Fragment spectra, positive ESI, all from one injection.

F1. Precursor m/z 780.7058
184.0733:1 211.2059:1 225.2261:1 265.2539:1[C18H33O+] 285.2343:1 313.2858:1 467.4038:1 481.4218:23 493.4158:5 495.4413:10[C31H59O4+] 507.4408:22[C32H59O4+] 509.4593:9[C32H61O4+] 521.4537:25[C33H61O4+] 523.4714:3[C33H63O4+] 535.4736:15[C34H63O4+] 537.4866:5[C34H65O4+] 549.4880:5[C35H65O4+] 563.5005:22[C36H67O4+] 565.5191:1 577.5182:7[C37H69O4+] 591.5402:4 597.4855:1 605.5371:1 721.4670:1 745.6071:1 763.6367:1 763.6917:1 780.7044:100[precursor]
ID: Lipid: TG 45:1 (C48H90O6, [M+NH4]+). Sum composition; the individual chains are not resolved. Retention time: 595 s.

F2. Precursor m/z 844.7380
263.2359:3 545.4543:13[C35H61O4+] 547.4717:91[C35H63O4+] 549.4879:8[C35H65O4+] 571.4709:4[C37H63O4+] 573.4871:30[C37H65O4+] 575.5009:2 599.5026:51[C39H67O4+] 601.5170:8[C39H69O4+] 809.7050:3 827.7110:25[C53H95O6+ (loss of NH3)] 844.7365:100[precursor]
ID: [M+NH4]+ of TG 50:4, C53H94O6 (rule-based lipid annotation). Retention time: 595 s.

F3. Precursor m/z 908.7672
93.0705:1 102.1316:1 133.1019:1[C10H13+] 189.1617:1 203.1742:1 267.2283:1 295.2396:1 337.2825:4 561.4844:5[C36H65O4+] 561.5062:5[C33H69O6+] 563.5024:14[C36H67O4+] 587.4812:3 587.5038:2[C38H67O4+] 589.5226:4[C41H67NO+•] 601.5190:2[C39H69O4+] 609.4841:5[C40H65O4+] 611.4837:3 611.5134:5 621.4874:3[C41H65O4+] 621.5060:3[C38H69O6+] 623.5125:1 635.5236:2[C39H71O6+] 649.5245:1 651.5449:1 826.6852:21[C56H90O4+•] 891.7437:2[C58H99O6+ (loss of NH3)] 901.7342:2 908.7678:100[precursor]
ID: Ion formula C58H102NO6+; adduct and structure open. Confidence 0.90. Retention time: 607 s.

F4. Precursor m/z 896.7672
263.2372:2 337.2728:2 597.4854:16[C39H65O4+] 599.5011:100[C39H67O4+] 601.5175:16[C39H69O4+] 861.7314:3 879.7407:37[C57H99O6+ (loss of NH3)] 896.7667:93[precursor]
ID: Level 3: TG 54:6 | C57H98O6 | [M+NH4]+. Retention time: 601 s.

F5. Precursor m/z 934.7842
118.1274:1 264.2733:1 293.2278:1[C22H29+] 327.2875:1[C20H39O3+] 339.2925:1 589.5175:19[C38H69O4+] 606.6116:2 612.6019:3 635.4836:2 635.5103:1 637.5300:4[C38H71NO6+•] 647.5225:2[C40H71O6+] 852.6875:1 852.7168:4[C55H96O6+•] 899.7433:3[C60H99O5+ (loss of H2O + NH3)] 916.8046:1 916.8443:7 917.7504:13 934.7853:100[precursor]
ID: Ion C60H104NO6+, likely [M+NH4]+ of C60H100O6; structure open. Likely class: Glycerolipids. Confidence 0.93. Retention time: 612 s.

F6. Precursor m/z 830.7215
135.1207:1 261.2202:2[C18H29O+] 509.4452:2 531.4325:3 533.4529:12 535.4689:10[C34H63O4+] 535.4888:2 545.4582:4[C35H61O4+] 547.4737:3[C35H63O4+] 549.4633:1 549.4986:3 557.4589:3[C36H61O4+] 559.4561:4[C35H61NO4+•] 559.4757:5 561.4913:4 571.4626:6[C36H61NO4+•] 573.4719:4[C36H63NO4+•] 573.4910:5 575.4819:4 585.4808:6 589.5082:1[C37H67NO4+•] 599.5018:2[C39H67O4+] 601.5228:3 613.5026:2[C39H67NO4+•] 795.6807:2 813.6852:5 813.7243:2[C52H95NO5+•] 830.7164:100[precursor]
ID: Level 4: C52H96NO6+. Retention time: 590 s.

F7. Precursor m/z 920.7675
203.1795:1[C15H23+] 263.2357:1 267.2110:1[C20H27+] 269.2245:1 285.2176:1 287.2363:1[C20H31O+] 311.2416:1 313.2607:1 337.2723:2[C21H37O3+] 339.2885:2[C21H39O3+] 573.4865:3[C37H65O4+] 575.4988:9 597.4940:1 599.5009:15[C39H67O4+] 601.5170:14[C39H69O4+] 621.4851:5[C41H65O4+] 623.5005:9[C41H67O4+] 625.5164:5[C41H69O4+] 647.5046:3[C43H67O4+] 649.5099:1 903.7409:9[C59H99O6+ (loss of NH3)] 920.7651:100[precursor]
ID: Lipid: TG 56:8 (C59H98O6, [M+NH4]+). Only the total of carbons and double bonds is known. Retention time: 601 s.

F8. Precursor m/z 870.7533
263.2374:2 337.2740:2 571.4706:6[C37H63O4+] 573.4865:81[C37H65O4+] 575.5020:14[C37H67O4+] 597.4871:8[C39H65O4+] 599.5019:51[C39H67O4+] 601.5204:3 835.7096:2 853.7258:26[C55H97O6+ (loss of NH3)] 870.7509:100[precursor]
ID: triacylglycerol; TG 52:5; C55H96O6; [M+NH4]+. Retention time: 597 s.

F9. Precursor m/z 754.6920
71.0835:1 85.1030:1 88.1128:1 211.2049:1 225.2254:1 239.2411:1 453.4061:2 467.4098:8[C29H55O4+] 481.4250:33[C30H57O4+] 495.3986:1 495.4422:25[C31H59O4+] 509.4593:27[C32H61O4+] 523.4540:1 523.4722:3[C33H63O4+] 523.4885:3 537.4869:22[C34H65O4+] 551.5073:4 565.5066:2 565.5406:1 754.6849:100[precursor]
ID: [M+NH4]+ of TG 43:0, C46H88O6 (rule-based lipid annotation). Retention time: 592 s.

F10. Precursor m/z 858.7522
261.2207:1[C18H29O+] 263.2379:1 337.2787:2 339.2882:2[C21H39O3+] 535.4772:1 559.4710:11[C36H63O4+] 561.4874:31[C36H65O4+] 563.5043:13[C36H67O4+] 571.4762:1 573.4907:7[C37H65O4+] 575.5031:4[C37H67O4+] 577.5147:1 585.4823:8 587.5030:4[C38H67O4+] 589.5237:1 599.5021:21[C39H67O4+] 601.5186:14[C39H69O4+] 613.5073:1 619.5226:1 823.7204:2[C54H95O5+ (loss of H2O + NH3)] 841.7249:12[C54H97O6+ (loss of NH3)] 856.0203:1 858.7526:100[precursor]
ID: triacylglycerol; TG 51:4; C54H96O6; [M+NH4]+. Sum composition; the individual chains are not resolved. Retention time: 606 s.

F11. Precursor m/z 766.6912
239.2357:2 265.2513:1 313.2762:1 465.3936:6[C29H53O4+] 467.4070:45[C29H55O4+] 493.4245:44[C31H57O4+] 495.4421:11[C31H59O4+] 521.4545:17[C33H61O4+] 523.4722:5[C33H63O4+] 549.4866:19[C35H65O4+] 551.5031:6[C35H67O4+] 577.5172:27[C37H69O4+] 605.5495:4[C39H73O4+] 749.6818:1 764.2251:1 766.6891:100[precursor]
ID: [M+NH4]+ of TG 44:1, C47H88O6 (rule-based lipid annotation). Only the total of carbons and double bonds is known. Retention time: 590 s.

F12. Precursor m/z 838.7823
88.1130:27[C5H14N+] 184.0664:1 184.0758:2 521.2615:1 522.4519:1 523.4525:1 523.4816:1 551.5014:8[C35H67O4+] 551.5156:3 558.4399:2 560.4713:1 579.5336:3[C37H71O4+] 761.5112:2 791.5463:4 838.7831:100[precursor]
ID: The ion is best explained as C52H104NO6+. Retention time: 603 s.

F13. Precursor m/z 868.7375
161.1311:1 241.1948:1 243.2104:1 259.2052:1[C18H27O+] 261.2209:2[C18H29O+] 287.2365:1 311.2580:1 313.2723:1[C19H37O3+] 335.2575:1 337.2722:2[C21H37O3+] 521.4538:1[C33H61O4+] 547.4680:8 549.4890:1[C35H65O4+] 569.4528:3[C37H61O4+] 571.4701:12[C37H63O4+] 573.4865:25[C37H65O4+] 575.5016:14[C37H67O4+] 595.4691:15[C39H63O4+] 597.4852:10[C39H65O4+] 599.4996:4[C39H67O4+] 601.5167:2[C39H69O4+] 623.4992:2 625.5078:1 625.5292:1 833.6985:2[C55H93O5+ (loss of H2O + NH3)] 851.7100:17[C55H95O6+ (loss of NH3)] 865.9385:1 868.7350:100[precursor]
ID: [M+NH4]+ of TG 52:6, C55H94O6 (rule-based lipid annotation). Sum composition; the individual chains are not resolved. Retention time: 591 s.

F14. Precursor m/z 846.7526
263.2367:3 313.2750:2 547.4720:45[C35H63O4+] 549.4874:83[C35H65O4+] 551.5028:15[C35H67O4+] 573.4871:78[C37H65O4+] 575.5028:57[C37H67O4+] 577.5178:7[C37H69O4+] 601.5190:41[C39H69O4+] 603.5348:3[C39H71O4+] 811.7177:4[C53H95O5+ (loss of H2O + NH3)] 829.7260:15[C53H97O6+ (loss of NH3)] 846.7521:100[precursor]
ID: Level 3: TG 50:3 | C53H96O6 | [M+NH4]+. Retention time: 610 s.

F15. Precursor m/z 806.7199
184.0725:3 263.2394:2 505.4245:1 507.4404:11[C32H59O4+] 509.4545:30[C32H61O4+] 519.4393:6[C33H59O4+] 521.4551:8[C33H61O4+] 523.4768:3 533.4540:12[C34H61O4+] 535.4739:8[C34H63O4+] 537.4930:2 547.4720:20[C35H63O4+] 549.4828:9 561.4860:18[C36H65O4+] 563.4998:5[C36H67O4+] 575.4984:5 577.5228:1 589.5154:4[C38H69O4+] 589.5380:2[C35H73O6+] 603.5465:2 806.7224:100[precursor]
ID: Level 3: TG 47:2 | C50H92O6 | [M+NH4]+. Only the total of carbons and double bonds is known. Retention time: 600 s.

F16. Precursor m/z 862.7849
88.0781:7 88.1139:100 547.4767:3 549.4861:26[C35H65O4+] 551.5027:17[C35H67O4+] 551.5233:6 563.4717:5 565.4753:3 575.4995:91 575.5571:3 577.5048:22 577.5309:16 582.4665:3 589.4699:15 603.5380:37[C39H71O4+] 761.5923:4 845.7134:11 860.0193:5 860.0503:3
ID: Formula only (level 4): ion C54H104NO6+; adduct uncertain. Retention time: 591 s.

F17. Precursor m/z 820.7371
263.2361:2 519.4399:5[C33H59O4+] 521.4548:28[C33H61O4+] 523.4711:66[C33H63O4+] 547.4706:71[C35H63O4+] 549.4845:21[C35H65O4+] 575.5019:57[C37H67O4+] 577.5182:8[C37H69O4+] 603.5319:10[C39H71O4+] 803.7123:3 820.7359:100[precursor]
ID: Lipid: TG 48:2 (C51H94O6, [M+NH4]+). Only the total of carbons and double bonds is known. Retention time: 608 s.

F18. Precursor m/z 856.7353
147.1222:1 245.2248:1[C18H29+] 259.2025:1 261.2220:2[C18H29O+] 263.2418:2 299.2454:1 337.2746:2[C21H37O3+] 535.4698:3[C34H63O4+] 557.4296:1 557.4592:3[C36H61O4+] 559.4714:11[C36H63O4+] 561.4847:13[C36H65O4+] 563.4745:1 563.5031:1[C36H67O4+] 571.4708:1[C37H63O4+] 575.4913:2[C36H65NO4+•] 575.5063:2[C37H67O4+] 583.4798:3 585.4810:2 587.5121:1 597.4901:7[C39H65O4+] 599.4977:16 601.5146:4 821.6974:2[C54H93O5+ (loss of H2O + NH3)] 838.8123:1 839.7133:10[C54H95O6+ (loss of NH3)] 853.9973:1 856.7351:100[precursor]
ID: triacylglycerol; TG 51:5; C54H94O6; [M+NH4]+. Sum composition; the individual chains are not resolved. Retention time: 595 s.

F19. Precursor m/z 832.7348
225.2213:1 261.2200:1[C18H29O+] 263.2401:1 299.2626:1 311.2538:1 313.2725:1[C19H37O3+] 509.4536:1 519.4318:1 521.4512:1 533.4561:5[C34H61O4+] 535.4735:20[C34H63O4+] 537.4885:10[C34H65O4+] 545.4539:2[C35H61O4+] 547.4701:6[C35H63O4+] 549.4827:3 559.4721:14[C36H63O4+] 561.4866:13[C36H65O4+] 563.5023:4[C36H67O4+] 573.4894:18[C37H65O4+] 575.5033:12[C37H67O4+] 587.5046:8[C38H67O4+] 589.5052:1 601.5224:2[C39H69O4+] 603.5245:1 615.5336:1 797.6934:3 815.7132:5[C52H95O6+ (loss of NH3)] 832.7377:100[precursor]
ID: [M+NH4]+ of TG 49:3, C52H94O6 (rule-based lipid annotation). Sum composition; the individual chains are not resolved. Retention time: 603 s.

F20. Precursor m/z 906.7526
197.1391:1 251.1840:2[C12H27O5+] 311.2471:1 561.4899:24 577.4989:2[C40H65O2+] 585.4852:5[C38H65O4+] 597.4769:2 609.4957:10[C36H67NO6+•] 647.4796:5 647.5110:7[C39H69NO6+•] 651.5244:1 824.6652:9[C56H88O4+•] 824.7062:1 888.8292:1 889.7078:8 889.7415:2 901.7350:3 906.7532:100[precursor]
ID: Ion formula C58H100NO6+; adduct and structure open. Likely class: Glycerolipids. Confidence 1.00. Retention time: 596 s.

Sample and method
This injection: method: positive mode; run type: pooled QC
Study: Metabolomics Workbench ST000671 - GNPS - LCR/HCR rat mitochondrial study
Accession: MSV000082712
